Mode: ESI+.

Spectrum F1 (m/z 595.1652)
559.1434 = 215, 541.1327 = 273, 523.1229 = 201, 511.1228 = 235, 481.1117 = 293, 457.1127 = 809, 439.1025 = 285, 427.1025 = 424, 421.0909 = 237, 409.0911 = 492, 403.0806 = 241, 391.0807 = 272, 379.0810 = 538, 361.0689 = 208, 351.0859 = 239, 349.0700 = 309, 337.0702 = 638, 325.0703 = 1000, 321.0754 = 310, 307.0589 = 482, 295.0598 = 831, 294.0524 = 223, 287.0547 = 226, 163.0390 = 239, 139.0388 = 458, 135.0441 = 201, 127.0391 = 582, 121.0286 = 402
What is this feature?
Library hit: Vicenin 2; C27H30O15; [M+H]+; O=c1cc(-c2ccc(O)cc2)oc2c(C3OC(CO)C(O)C(O)C3O)c(O)c(C3OC(CO)C(O)C(O)C3O)c(O)c12. Compound class: Phenylpropanoids and polyketides > Flavonoids. CE 27.5.
Peaks:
  559.1434 C27H27O13+ loss of 2 H2O
  541.1327 C27H25O12+ loss of 3 H2O
  523.1229 C27H23O11+ loss of H8O4
  511.1228 C26H23O11+ loss of CH8O4
  481.1117 C25H21O10+
  457.1127 C23H21O10+
  427.1025 C22H19O9+
  351.0859 C20H15O6+
  337.0702 C19H13O6+
  325.0703 C18H13O6+
  321.0754 C19H13O5+
  295.0598 C17H11O5+
  294.0524 C17H10O5+•
  287.0547 C15H11O6+
  121.0286 C7H5O2+

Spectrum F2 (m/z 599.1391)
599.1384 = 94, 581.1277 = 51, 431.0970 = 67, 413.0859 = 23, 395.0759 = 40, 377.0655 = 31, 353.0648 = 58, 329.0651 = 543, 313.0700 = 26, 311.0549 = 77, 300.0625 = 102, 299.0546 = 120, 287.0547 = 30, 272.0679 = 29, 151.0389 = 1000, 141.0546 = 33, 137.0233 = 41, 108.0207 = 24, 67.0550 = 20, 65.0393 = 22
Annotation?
Likely formula C29H26O14 ([M+H]+, ion C29H27O14+). Likely class: Flavonoids. CE 27.5.
Peaks:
  599.1384 C29H27O14+ precursor
  581.1277 C29H25O13+ loss of H2O
  431.0970 C21H19O10+
  395.0759 C21H15O8+
  353.0648 C19H13O7+
  329.0651 C17H13O7+
  311.0549 C17H11O6+
  300.0625 C16H12O6+•
  299.0546 C16H11O6+
  151.0389 C8H7O3+
  137.0233 C7H5O3+

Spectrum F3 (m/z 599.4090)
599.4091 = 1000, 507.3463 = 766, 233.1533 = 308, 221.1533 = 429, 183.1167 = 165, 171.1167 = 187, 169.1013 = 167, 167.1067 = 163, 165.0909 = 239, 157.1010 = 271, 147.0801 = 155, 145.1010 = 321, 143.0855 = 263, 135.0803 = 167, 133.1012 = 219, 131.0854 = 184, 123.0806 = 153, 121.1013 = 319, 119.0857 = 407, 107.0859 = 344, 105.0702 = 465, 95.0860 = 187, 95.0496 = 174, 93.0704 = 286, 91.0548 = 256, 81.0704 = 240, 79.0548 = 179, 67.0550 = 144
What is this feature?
Ion formula C40H55O4+; adduct and structure open. Likely class: Prenol lipids. CE 27.5.
Peaks:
  599.4091 C40H55O4+ precursor
  507.3463 C33H47O4+ loss of C7H8
  233.1533 C15H21O2+
  221.1533 C14H21O2+
  183.1167 C14H15+
  171.1167 C13H15+
  169.1013 C13H13+
  167.1067 C10H15O2+
  165.0909 C10H13O2+
  157.1010 C12H13+
  147.0801 C10H11O+
  145.1010 C11H13+
  143.0855 C11H11+
  135.0803 C9H11O+
  133.1012 C10H13+
  131.0854 C10H11+
  123.0806 C8H11O+
  121.1013 C9H13+
  119.0857 C9H11+
  107.0859 C8H11+
  105.0702 C8H9+
  95.0860 C7H11+
  95.0496 C6H7O+
  93.0704 C7H9+
  91.0548 C7H7+
  81.0704 C6H9+
  79.0548 C6H7+
  67.0550 C5H7+

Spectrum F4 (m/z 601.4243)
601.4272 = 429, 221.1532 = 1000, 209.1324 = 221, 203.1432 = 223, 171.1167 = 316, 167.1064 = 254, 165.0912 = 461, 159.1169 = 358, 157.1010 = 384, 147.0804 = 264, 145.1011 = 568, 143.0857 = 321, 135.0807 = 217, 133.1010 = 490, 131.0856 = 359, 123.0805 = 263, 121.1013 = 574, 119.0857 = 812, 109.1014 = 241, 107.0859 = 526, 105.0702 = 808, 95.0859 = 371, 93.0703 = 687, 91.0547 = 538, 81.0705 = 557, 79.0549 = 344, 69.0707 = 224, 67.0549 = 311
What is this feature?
Ion formula C40H57O4+; adduct and structure open. CE 27.5.
Peaks:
  601.4272 C40H57O4+ precursor
  221.1532 C14H21O2+
  209.1324 C16H17+
  203.1432 C14H19O+
  171.1167 C13H15+
  167.1064 C10H15O2+
  165.0912 C10H13O2+
  159.1169 C12H15+
  157.1010 C12H13+
  147.0804 C10H11O+
  145.1011 C11H13+
  143.0857 C11H11+
  135.0807 C9H11O+
  133.1010 C10H13+
  131.0856 C10H11+
  123.0805 C8H11O+
  121.1013 C9H13+
  119.0857 C9H11+
  109.1014 C8H13+
  107.0859 C8H11+
  105.0702 C8H9+
  95.0859 C7H11+
  93.0703 C7H9+
  91.0547 C7H7+
  81.0705 C6H9+
  79.0549 C6H7+
  69.0707 C5H9+
  67.0549 C5H7+

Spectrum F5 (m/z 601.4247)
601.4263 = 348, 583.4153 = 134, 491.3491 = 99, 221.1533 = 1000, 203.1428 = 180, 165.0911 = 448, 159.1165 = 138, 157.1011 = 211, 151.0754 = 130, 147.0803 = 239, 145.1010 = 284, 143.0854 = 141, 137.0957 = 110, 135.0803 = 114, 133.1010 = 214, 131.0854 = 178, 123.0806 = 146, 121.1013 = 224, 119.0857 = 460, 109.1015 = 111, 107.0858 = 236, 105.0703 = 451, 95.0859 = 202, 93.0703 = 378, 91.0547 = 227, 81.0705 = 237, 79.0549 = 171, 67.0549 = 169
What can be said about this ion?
Ion formula C40H57O4+; adduct and structure open. Likely class: Prenol lipids. CE 27.5.
Peaks:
  601.4263 C40H57O4+ precursor
  583.4153 C40H55O3+ loss of H2O
  221.1533 C14H21O2+
  203.1428 C14H19O+
  165.0911 C10H13O2+
  159.1165 C12H15+
  157.1011 C12H13+
  151.0754 C9H11O2+
  147.0803 C10H11O+
  145.1010 C11H13+
  143.0854 C11H11+
  137.0957 C9H13O+
  135.0803 C9H11O+
  133.1010 C10H13+
  131.0854 C10H11+
  123.0806 C8H11O+
  121.1013 C9H13+
  119.0857 C9H11+
  109.1015 C8H13+
  107.0858 C8H11+
  105.0703 C8H9+
  95.0859 C7H11+
  93.0703 C7H9+
  91.0547 C7H7+
  81.0705 C6H9+
  79.0549 C6H7+
  67.0549 C5H7+

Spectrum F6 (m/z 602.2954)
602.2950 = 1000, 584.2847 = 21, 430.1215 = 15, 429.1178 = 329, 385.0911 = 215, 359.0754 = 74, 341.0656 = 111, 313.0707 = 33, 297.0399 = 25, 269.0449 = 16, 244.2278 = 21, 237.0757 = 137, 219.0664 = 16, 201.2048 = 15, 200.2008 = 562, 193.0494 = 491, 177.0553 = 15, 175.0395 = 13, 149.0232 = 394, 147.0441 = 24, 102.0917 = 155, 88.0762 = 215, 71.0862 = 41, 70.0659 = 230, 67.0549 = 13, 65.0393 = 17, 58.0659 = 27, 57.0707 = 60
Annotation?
The ion is best explained as C32H44NO10+. CE 27.5.
Peaks:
  602.2950 C32H44NO10+ precursor
  429.1178 C22H21O9+
  385.0911 C20H17O8+
  359.0754 C18H15O8+
  341.0656 C18H13O7+
  313.0707 C17H13O6+
  297.0399 C16H9O6+
  237.0757 C12H13O5+
  200.2008 C12H26NO+
  193.0494 C10H9O4+
  149.0232 C8H5O3+
  147.0441 C9H7O2+
  102.0917 C5H12NO+
  88.0762 C4H10NO+
  71.0862 C5H11+
  70.0659 C4H8N+
  58.0659 C3H8N+
  57.0707 C4H9+

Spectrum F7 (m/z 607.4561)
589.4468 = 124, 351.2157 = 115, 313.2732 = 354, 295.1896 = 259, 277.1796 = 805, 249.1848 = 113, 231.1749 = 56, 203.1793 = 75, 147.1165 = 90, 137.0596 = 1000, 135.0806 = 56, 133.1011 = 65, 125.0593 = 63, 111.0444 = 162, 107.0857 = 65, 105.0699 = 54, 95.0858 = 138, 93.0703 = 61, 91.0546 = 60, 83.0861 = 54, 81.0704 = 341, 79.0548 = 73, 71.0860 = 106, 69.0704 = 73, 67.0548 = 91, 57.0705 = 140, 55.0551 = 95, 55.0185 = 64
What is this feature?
Ion formula probably C36H63O7+. CE 27.5.
Peaks:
  589.4468 C36H61O6+ loss of H2O
  351.2157 C20H31O5+
  313.2732 C19H37O3+
  295.1896 C17H27O4+
  277.1796 C17H25O3+
  249.1848 C16H25O2+
  231.1749 C16H23O+
  203.1793 C15H23+
  147.1165 C11H15+
  137.0596 C8H9O2+
  135.0806 C9H11O+
  133.1011 C10H13+
  125.0593 C7H9O2+
  111.0444 C6H7O2+
  107.0857 C8H11+
  105.0699 C8H9+
  95.0858 C7H11+
  93.0703 C7H9+
  91.0546 C7H7+
  83.0861 C6H11+
  81.0704 C6H9+
  79.0548 C6H7+
  71.0860 C5H11+
  69.0704 C5H9+
  67.0548 C5H7+
  57.0705 C4H9+
  55.0551 C4H7+
  55.0185 C3H3O+

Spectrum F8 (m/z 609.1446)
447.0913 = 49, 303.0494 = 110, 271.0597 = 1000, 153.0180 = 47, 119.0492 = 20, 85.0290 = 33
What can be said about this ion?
Likely formula C27H28O16 ([M+H]+, ion C27H29O16+). Likely class: Flavonoids. CE 27.5.
Peaks:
  447.0913 C21H19O11+
  303.0494 C15H11O7+
  271.0597 C15H11O5+
  153.0180 C7H5O4+

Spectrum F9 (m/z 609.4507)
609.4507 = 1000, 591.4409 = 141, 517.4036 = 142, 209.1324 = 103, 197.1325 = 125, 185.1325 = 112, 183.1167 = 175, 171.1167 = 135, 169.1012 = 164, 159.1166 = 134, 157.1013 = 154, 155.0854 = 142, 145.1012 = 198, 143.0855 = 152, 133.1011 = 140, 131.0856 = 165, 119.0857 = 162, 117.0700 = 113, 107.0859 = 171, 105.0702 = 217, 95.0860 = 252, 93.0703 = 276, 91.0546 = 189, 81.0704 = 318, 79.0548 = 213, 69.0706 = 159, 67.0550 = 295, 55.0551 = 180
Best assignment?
Ion formula C39H61O5+; adduct and structure open. CE 27.5.
Peaks:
  609.4507 C39H61O5+ precursor
  591.4409 C39H59O4+ loss of H2O
  517.4036 C36H53O2+ loss of C3H8O3
  209.1324 C16H17+
  197.1325 C15H17+
  185.1325 C14H17+
  183.1167 C14H15+
  171.1167 C13H15+
  169.1012 C13H13+
  159.1166 C12H15+
  157.1013 C12H13+
  155.0854 C12H11+
  145.1012 C11H13+
  143.0855 C11H11+
  133.1011 C10H13+
  131.0856 C10H11+
  119.0857 C9H11+
  117.0700 C9H9+
  107.0859 C8H11+
  105.0702 C8H9+
  95.0860 C7H11+
  93.0703 C7H9+
  91.0546 C7H7+
  81.0704 C6H9+
  79.0548 C6H7+
  69.0706 C5H9+
  67.0550 C5H7+
  55.0551 C4H7+

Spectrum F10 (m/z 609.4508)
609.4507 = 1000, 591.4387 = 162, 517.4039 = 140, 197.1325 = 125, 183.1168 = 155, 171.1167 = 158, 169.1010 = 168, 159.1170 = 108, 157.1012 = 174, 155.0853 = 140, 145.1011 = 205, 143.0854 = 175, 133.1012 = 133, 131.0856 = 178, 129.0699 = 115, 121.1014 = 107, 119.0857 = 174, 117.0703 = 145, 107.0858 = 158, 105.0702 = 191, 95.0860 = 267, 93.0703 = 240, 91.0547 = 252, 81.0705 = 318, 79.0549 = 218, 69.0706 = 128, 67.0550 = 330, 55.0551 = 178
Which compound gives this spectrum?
Ion formula C39H61O5+; adduct and structure open. CE 27.5.
Peaks:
  609.4507 C39H61O5+ precursor
  517.4039 C36H53O2+ loss of C3H8O3
  197.1325 C15H17+
  183.1168 C14H15+
  171.1167 C13H15+
  169.1010 C13H13+
  159.1170 C12H15+
  157.1012 C12H13+
  155.0853 C12H11+
  145.1011 C11H13+
  143.0854 C11H11+
  133.1012 C10H13+
  131.0856 C10H11+
  129.0699 C10H9+
  121.1014 C9H13+
  119.0857 C9H11+
  117.0703 C9H9+
  107.0858 C8H11+
  105.0702 C8H9+
  95.0860 C7H11+
  93.0703 C7H9+
  91.0547 C7H7+
  81.0705 C6H9+
  79.0549 C6H7+
  69.0706 C5H9+
  67.0550 C5H7+
  55.0551 C4H7+

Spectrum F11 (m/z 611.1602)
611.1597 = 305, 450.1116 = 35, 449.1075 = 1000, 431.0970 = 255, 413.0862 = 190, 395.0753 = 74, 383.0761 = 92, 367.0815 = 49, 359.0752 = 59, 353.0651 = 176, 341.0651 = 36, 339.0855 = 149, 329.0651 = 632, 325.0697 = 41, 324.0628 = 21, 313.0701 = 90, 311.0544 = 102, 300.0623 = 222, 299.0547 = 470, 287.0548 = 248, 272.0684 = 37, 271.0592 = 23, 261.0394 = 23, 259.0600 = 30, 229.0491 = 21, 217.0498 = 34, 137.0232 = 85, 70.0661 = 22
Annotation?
[M+H]+ of C27H30O16; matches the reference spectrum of c1(-c2ccc(O)c(O)c2)cc(=O)c2c(O)cc(O)c(C3OC(CO)C(O)C(O)C3OC3OC(CO)C(O)C(O)C3O)c2o1. A positional isomer or stereoisomer could give the same spectrum. Belongs to Flavonoids. CE 27.5.
Peaks:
  611.1597 C27H31O16+ precursor
  449.1075 C21H21O11+
  431.0970 C21H19O10+
  413.0862 C21H17O9+
  383.0761 C20H15O8+
  367.0815 C20H15O7+
  359.0752 C18H15O8+
  353.0651 C19H13O7+
  341.0651 C18H13O7+
  339.0855 C19H15O6+
  329.0651 C17H13O7+
  325.0697 C18H13O6+
  313.0701 C17H13O6+
  311.0544 C17H11O6+
  300.0623 C16H12O6+•
  299.0547 C16H11O6+
  287.0548 C15H11O6+
  261.0394 C13H9O6+
  259.0600 C14H11O5+
  217.0498 C12H9O4+
  137.0232 C7H5O3+

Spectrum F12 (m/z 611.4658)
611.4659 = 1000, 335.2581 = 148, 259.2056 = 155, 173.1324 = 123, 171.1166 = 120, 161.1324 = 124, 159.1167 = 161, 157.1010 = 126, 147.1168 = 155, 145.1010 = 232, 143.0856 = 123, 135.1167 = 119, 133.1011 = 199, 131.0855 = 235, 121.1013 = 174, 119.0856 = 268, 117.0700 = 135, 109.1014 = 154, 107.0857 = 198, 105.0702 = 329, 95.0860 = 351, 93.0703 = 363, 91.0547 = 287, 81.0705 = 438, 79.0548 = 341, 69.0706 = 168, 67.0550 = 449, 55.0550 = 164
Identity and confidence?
Ion formula C39H63O5+; adduct and structure open. CE 27.5.
Peaks:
  611.4659 C39H63O5+ precursor
  335.2581 C21H35O3+
  259.2056 C18H27O+
  173.1324 C13H17+
  171.1166 C13H15+
  161.1324 C12H17+
  159.1167 C12H15+
  157.1010 C12H13+
  147.1168 C11H15+
  145.1010 C11H13+
  143.0856 C11H11+
  135.1167 C10H15+
  133.1011 C10H13+
  131.0855 C10H11+
  121.1013 C9H13+
  119.0856 C9H11+
  117.0700 C9H9+
  109.1014 C8H13+
  107.0857 C8H11+
  105.0702 C8H9+
  95.0860 C7H11+
  93.0703 C7H9+
  91.0547 C7H7+
  81.0705 C6H9+
  79.0548 C6H7+
  69.0706 C5H9+
  67.0550 C5H7+
  55.0550 C4H7+

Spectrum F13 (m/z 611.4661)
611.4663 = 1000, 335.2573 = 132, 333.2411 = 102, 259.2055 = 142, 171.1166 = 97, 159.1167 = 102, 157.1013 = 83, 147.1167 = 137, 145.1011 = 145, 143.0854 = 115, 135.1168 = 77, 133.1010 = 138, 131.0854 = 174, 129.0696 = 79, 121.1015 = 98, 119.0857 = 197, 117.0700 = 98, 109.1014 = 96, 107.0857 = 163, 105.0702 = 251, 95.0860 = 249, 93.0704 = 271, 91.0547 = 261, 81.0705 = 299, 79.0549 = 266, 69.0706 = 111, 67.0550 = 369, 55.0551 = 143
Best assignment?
Ion formula C39H63O5+; adduct and structure open. CE 27.5.
Peaks:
  611.4663 C39H63O5+ precursor
  335.2573 C21H35O3+
  259.2055 C18H27O+
  171.1166 C13H15+
  159.1167 C12H15+
  157.1013 C12H13+
  147.1167 C11H15+
  145.1011 C11H13+
  143.0854 C11H11+
  135.1168 C10H15+
  133.1010 C10H13+
  131.0854 C10H11+
  129.0696 C10H9+
  121.1015 C9H13+
  119.0857 C9H11+
  117.0700 C9H9+
  109.1014 C8H13+
  107.0857 C8H11+
  105.0702 C8H9+
  95.0860 C7H11+
  93.0704 C7H9+
  91.0547 C7H7+
  81.0705 C6H9+
  79.0549 C6H7+
  69.0706 C5H9+
  67.0550 C5H7+
  55.0551 C4H7+

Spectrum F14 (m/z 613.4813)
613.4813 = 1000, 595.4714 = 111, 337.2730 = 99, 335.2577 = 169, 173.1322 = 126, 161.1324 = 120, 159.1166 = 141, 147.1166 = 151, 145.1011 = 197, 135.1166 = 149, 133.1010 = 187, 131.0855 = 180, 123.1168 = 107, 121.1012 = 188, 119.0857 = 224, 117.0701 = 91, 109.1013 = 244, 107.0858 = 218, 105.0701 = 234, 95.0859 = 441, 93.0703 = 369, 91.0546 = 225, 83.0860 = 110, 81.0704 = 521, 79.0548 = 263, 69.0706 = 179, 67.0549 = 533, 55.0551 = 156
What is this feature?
Likely formula C39H64O5 ([M+H]+, ion C39H65O5+). Likely class: Glycerolipids. CE 27.5.
Peaks:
  613.4813 C39H65O5+ precursor
  595.4714 C39H63O4+ loss of H2O
  337.2730 C21H37O3+
  335.2577 C21H35O3+
  173.1322 C13H17+
  161.1324 C12H17+
  159.1166 C12H15+
  147.1166 C11H15+
  145.1011 C11H13+
  135.1166 C10H15+
  133.1010 C10H13+
  131.0855 C10H11+
  123.1168 C9H15+
  121.1012 C9H13+
  119.0857 C9H11+
  117.0701 C9H9+
  109.1013 C8H13+
  107.0858 C8H11+
  105.0701 C8H9+
  95.0859 C7H11+
  93.0703 C7H9+
  91.0546 C7H7+
  83.0860 C6H11+
  81.0704 C6H9+
  79.0548 C6H7+
  69.0706 C5H9+
  67.0549 C5H7+
  55.0551 C4H7+

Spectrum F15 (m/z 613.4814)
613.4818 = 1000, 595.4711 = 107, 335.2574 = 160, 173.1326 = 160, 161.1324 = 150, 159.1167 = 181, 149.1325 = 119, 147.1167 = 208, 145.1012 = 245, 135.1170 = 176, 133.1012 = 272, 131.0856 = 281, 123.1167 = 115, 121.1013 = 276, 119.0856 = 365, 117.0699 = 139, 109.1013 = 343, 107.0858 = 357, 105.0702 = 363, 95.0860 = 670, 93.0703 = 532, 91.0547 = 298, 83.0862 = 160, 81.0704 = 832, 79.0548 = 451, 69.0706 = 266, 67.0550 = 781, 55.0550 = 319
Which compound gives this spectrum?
Likely formula C39H64O5 ([M+H]+, ion C39H65O5+). Likely class: Glycerolipids. CE 27.5.
Peaks:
  613.4818 C39H65O5+ precursor
  595.4711 C39H63O4+ loss of H2O
  335.2574 C21H35O3+
  173.1326 C13H17+
  161.1324 C12H17+
  159.1167 C12H15+
  149.1325 C11H17+
  147.1167 C11H15+
  145.1012 C11H13+
  135.1170 C10H15+
  133.1012 C10H13+
  131.0856 C10H11+
  123.1167 C9H15+
  121.1013 C9H13+
  119.0856 C9H11+
  117.0699 C9H9+
  109.1013 C8H13+
  107.0858 C8H11+
  105.0702 C8H9+
  95.0860 C7H11+
  93.0703 C7H9+
  91.0547 C7H7+
  83.0862 C6H11+
  81.0704 C6H9+
  79.0548 C6H7+
  69.0706 C5H9+
  67.0550 C5H7+
  55.0550 C4H7+

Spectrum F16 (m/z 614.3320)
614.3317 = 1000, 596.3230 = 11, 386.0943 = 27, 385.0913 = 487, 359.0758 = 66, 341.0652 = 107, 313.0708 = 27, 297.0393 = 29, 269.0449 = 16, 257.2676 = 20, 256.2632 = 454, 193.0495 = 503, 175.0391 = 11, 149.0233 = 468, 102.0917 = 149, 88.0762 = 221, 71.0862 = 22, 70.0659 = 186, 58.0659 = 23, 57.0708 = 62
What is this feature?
Formula only (level 4): ion C34H48NO9+; adduct uncertain. CE 27.5.
Peaks:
  614.3317 C34H48NO9+ precursor
  385.0913 C20H17O8+
  359.0758 C18H15O8+
  341.0652 C18H13O7+
  313.0708 C17H13O6+
  297.0393 C16H9O6+
  256.2632 C16H34NO+
  193.0495 C10H9O4+
  149.0233 C8H5O3+
  102.0917 C5H12NO+
  88.0762 C4H10NO+
  71.0862 C5H11+
  70.0659 C4H8N+
  58.0659 C3H8N+
  57.0708 C4H9+

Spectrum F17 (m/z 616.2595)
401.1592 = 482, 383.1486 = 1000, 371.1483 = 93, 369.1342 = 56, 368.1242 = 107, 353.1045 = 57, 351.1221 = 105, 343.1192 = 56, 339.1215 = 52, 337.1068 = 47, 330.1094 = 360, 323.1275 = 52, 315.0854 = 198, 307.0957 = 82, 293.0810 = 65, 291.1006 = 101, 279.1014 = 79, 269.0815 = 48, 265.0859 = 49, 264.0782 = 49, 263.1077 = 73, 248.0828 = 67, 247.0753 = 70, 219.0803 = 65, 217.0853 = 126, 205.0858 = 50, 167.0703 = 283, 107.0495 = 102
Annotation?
Unassigned. CE 27.5.

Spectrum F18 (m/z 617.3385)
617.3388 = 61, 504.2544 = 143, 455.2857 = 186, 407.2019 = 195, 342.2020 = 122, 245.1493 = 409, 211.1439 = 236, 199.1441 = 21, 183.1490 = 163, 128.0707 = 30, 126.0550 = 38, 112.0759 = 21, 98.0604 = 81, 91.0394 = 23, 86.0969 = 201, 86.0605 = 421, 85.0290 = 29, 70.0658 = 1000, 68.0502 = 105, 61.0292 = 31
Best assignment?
Likely formula C28H48N4O11 ([M+H]+, ion C28H49N4O11+). CE 27.5.
Peaks:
  617.3388 C28H49N4O11+ precursor
  504.2544 C22H38N3O10+
  407.2019 C17H31N2O9+
  342.2020 C16H28N3O5+
  245.1493 C11H21N2O4+
  211.1439 C11H19N2O2+
  183.1490 C10H19N2O+
  98.0604 C5H8NO+
  86.0969 C5H12N+
  86.0605 C4H8NO+
  70.0658 C4H8N+
  68.0502 C4H6N+

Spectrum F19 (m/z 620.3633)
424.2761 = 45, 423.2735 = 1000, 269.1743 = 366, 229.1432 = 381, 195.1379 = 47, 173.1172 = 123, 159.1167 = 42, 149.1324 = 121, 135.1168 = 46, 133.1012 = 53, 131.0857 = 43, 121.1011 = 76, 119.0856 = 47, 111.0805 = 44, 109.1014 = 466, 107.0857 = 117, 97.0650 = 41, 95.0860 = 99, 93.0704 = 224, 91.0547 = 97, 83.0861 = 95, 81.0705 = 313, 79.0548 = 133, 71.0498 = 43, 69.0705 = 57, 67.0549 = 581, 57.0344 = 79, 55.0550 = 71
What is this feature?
Likely formula C30H50O12 ([M+NH4]+, ion C30H54NO12+). CE 27.5.
Peaks:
  423.2735 C24H39O6+
  269.1743 C15H25O4+
  229.1432 C12H21O4+
  195.1379 C12H19O2+
  173.1172 C9H17O3+
  159.1167 C12H15+
  149.1324 C11H17+
  135.1168 C10H15+
  133.1012 C10H13+
  131.0857 C10H11+
  121.1011 C9H13+
  119.0856 C9H11+
  111.0805 C7H11O+
  109.1014 C8H13+
  107.0857 C8H11+
  97.0650 C6H9O+
  95.0860 C7H11+
  93.0704 C7H9+
  91.0547 C7H7+
  83.0861 C6H11+
  81.0705 C6H9+
  79.0548 C6H7+
  71.0498 C4H7O+
  69.0705 C5H9+
  67.0549 C5H7+
  57.0344 C3H5O+
  55.0550 C4H7+

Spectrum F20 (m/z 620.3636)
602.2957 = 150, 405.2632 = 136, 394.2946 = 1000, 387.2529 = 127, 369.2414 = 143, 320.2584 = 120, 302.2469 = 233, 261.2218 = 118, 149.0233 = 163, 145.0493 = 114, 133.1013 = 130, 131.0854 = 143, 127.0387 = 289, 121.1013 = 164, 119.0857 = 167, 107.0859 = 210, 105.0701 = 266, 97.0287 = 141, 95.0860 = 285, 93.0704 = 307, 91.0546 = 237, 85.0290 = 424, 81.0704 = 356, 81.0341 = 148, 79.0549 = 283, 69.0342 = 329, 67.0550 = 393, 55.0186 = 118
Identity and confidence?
Ion formula C30H54NO12+; adduct and structure open. CE 27.5.
Peaks:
  394.2946 C23H40NO4+
  320.2584 C20H34NO2+
  261.2218 C18H29O+
  149.0233 C8H5O3+
  145.0493 C6H9O4+
  133.1013 C10H13+
  131.0854 C10H11+
  127.0387 C6H7O3+
  121.1013 C9H13+
  119.0857 C9H11+
  107.0859 C8H11+
  105.0701 C8H9+
  97.0287 C5H5O2+
  95.0860 C7H11+
  93.0704 C7H9+
  91.0546 C7H7+
  85.0290 C4H5O2+
  81.0704 C6H9+
  81.0341 C5H5O+
  79.0549 C6H7+
  69.0342 C4H5O+
  67.0550 C5H7+
  55.0186 C3H3O+

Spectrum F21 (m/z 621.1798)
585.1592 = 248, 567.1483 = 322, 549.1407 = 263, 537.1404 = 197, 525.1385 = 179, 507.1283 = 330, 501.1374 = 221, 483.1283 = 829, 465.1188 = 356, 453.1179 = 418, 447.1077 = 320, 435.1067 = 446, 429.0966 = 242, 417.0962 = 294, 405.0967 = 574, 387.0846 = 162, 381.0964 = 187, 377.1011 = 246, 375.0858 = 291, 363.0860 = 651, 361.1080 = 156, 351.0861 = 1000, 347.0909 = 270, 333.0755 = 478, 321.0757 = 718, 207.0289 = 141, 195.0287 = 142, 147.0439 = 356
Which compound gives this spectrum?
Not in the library, but it fragments like Vicenin 2 (O=c1cc(-c2ccc(O)cc2)oc2c(C3OC(CO)C(O)C(O)C3O)c(O)c(C3OC(CO)C(O)C(O)C3O)c(O)c12) offset by +26.0157 = +C2H2. That gives C29H32O15 ([M+H]+). Reads as C2H2 more (two carbons and a double bond). CE 27.5.
Peaks:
  585.1592 C29H29O13+ loss of 2 H2O
  567.1483 C29H27O12+ loss of 3 H2O
  549.1407 C29H25O11+ loss of H8O4
  537.1404 C28H25O11+ loss of CH8O4
  525.1385 C27H25O11+ loss of C2H8O4
  507.1283 C27H23O10+
  483.1283 C25H23O10+
  453.1179 C24H21O9+
  381.0964 C21H17O7+
  377.1011 C22H17O6+
  363.0860 C21H15O6+
  361.1080 C22H17O5+
  351.0861 C20H15O6+
  347.0909 C21H15O5+
  333.0755 C20H13O5+
  321.0757 C19H13O5+
  207.0289 C10H7O5+
  147.0439 C9H7O2+

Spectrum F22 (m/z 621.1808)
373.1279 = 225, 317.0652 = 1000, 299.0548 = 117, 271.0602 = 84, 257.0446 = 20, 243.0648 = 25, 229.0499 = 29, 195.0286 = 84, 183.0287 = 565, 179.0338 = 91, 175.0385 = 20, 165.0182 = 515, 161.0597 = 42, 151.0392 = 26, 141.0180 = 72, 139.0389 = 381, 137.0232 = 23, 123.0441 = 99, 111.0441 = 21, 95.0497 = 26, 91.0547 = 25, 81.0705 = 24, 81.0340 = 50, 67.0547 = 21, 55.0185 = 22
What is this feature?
Likely formula C29H32O15 ([M+H]+, ion C29H33O15+). CE 27.5.
Peaks:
  373.1279 C20H21O7+
  317.0652 C16H13O7+
  299.0548 C16H11O6+
  271.0602 C15H11O5+
  195.0286 C9H7O5+
  183.0287 C8H7O5+
  179.0338 C9H7O4+
  165.0182 C8H5O4+
  161.0597 C10H9O2+
  141.0180 C6H5O4+
  139.0389 C7H7O3+
  123.0441 C7H7O2+
  81.0340 C5H5O+

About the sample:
Study organism: Cyperus rotundus
MS platform: Q Exactive
Project: Reference metabolome of Cyperus rotundus, several tissues, redundant spectra removed
